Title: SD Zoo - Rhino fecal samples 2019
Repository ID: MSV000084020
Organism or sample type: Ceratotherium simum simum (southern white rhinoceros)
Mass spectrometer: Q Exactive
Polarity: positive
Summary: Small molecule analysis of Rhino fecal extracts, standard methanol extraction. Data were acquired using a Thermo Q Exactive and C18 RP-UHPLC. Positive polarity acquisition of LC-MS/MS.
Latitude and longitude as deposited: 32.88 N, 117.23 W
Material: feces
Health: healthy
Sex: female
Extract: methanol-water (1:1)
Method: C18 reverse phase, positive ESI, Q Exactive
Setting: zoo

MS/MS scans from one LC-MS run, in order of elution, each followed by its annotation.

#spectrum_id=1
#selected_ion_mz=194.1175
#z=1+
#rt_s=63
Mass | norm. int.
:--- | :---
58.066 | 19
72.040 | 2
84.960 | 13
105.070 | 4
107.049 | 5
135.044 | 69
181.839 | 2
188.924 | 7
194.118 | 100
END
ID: The ion is C11H16NO2+. (p = 1.00).
Ranked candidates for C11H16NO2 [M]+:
(4-carboxyphenyl)methyl-trimethylazanium, C[N+](C)(C)Cc1ccc(C(=O)O)cc1 (32%)
(3-carboxyphenyl)methyl-trimethylazanium, C[N+](C)(C)Cc1cccc(C(=O)O)c1 (5%)
not listed (63%)
Fragment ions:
58.066 C3H8N+
105.070 C8H9+ loss of C3H7NO2
107.049 C7H7O+ loss of C4H9NO
135.044 C8H7O2+ loss of C3H9N
194.118 C11H16NO2+ precursor

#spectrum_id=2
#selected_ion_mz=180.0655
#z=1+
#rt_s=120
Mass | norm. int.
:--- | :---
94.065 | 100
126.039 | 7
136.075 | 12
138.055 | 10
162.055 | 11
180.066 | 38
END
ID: Best structure, with high confidence: 4-Acetamidobenzoic acid, CC(=O)Nc1ccc(C(=O)O)cc1 (C9H9NO3, [M+H]+). Likely class: Benzene and substituted derivatives. (p = 0.91).
Ranked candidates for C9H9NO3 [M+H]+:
4-Acetamidobenzoic acid, CC(=O)Nc1ccc(C(=O)O)cc1 (91%)
not listed (9%)
Fragment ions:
94.065 C6H8N+ loss of C3H2O3
136.075 C8H10NO+ loss of CO2
138.055 C7H8NO2+ loss of C2H2O
162.055 C9H8NO2+ loss of H2O
180.066 C9H10NO3+ precursor

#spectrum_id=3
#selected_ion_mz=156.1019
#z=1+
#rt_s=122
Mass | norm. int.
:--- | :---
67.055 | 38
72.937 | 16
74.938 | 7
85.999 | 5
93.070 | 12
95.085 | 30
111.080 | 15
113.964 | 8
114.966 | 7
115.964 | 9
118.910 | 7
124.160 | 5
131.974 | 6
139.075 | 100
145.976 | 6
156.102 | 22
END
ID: The ion is C8H14NO2+. (p = 0.99).
Fragment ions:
67.055 C5H7+ loss of C3H7NO2
93.070 C7H9+ loss of CH5NO2
95.085 C7H11+ loss of CH3NO2
111.080 C7H11O+ loss of CH3NO
139.075 C8H11O2+ loss of NH3
156.102 C8H14NO2+ precursor

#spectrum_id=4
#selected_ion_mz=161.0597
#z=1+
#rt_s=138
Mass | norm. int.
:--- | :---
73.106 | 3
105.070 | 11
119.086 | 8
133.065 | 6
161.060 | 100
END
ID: The ion is C10H9O2+. (p = 1.00).
Fragment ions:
105.070 C8H9+ loss of C2O2
133.065 C9H9O+ loss of CO
161.060 C10H9O2+ precursor

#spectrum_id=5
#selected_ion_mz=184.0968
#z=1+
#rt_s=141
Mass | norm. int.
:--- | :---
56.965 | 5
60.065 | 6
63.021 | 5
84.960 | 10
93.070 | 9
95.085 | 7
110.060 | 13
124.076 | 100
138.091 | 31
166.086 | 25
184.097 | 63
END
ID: C9H14NO3+; most likely C9H13NO3 as [M+H]+. No structure assigned. (p = 0.90).
Ranked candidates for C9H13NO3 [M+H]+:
CC1(C)OC(=O)C2C(=O)NCCC21 (7%)
O=C(O)CC12CCCN1C(=O)CC2 (in silico) (4%)
not listed (89%)
Fragment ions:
93.070 C7H9+ loss of C2H5NO3
95.085 C7H11+ loss of C2H3NO3
110.060 C6H8NO+ loss of C3H6O2
124.076 C7H10NO+ loss of C2H4O2
138.091 C8H12NO+ loss of CH2O2
166.086 C9H12NO2+ loss of H2O
184.097 C9H14NO3+ precursor
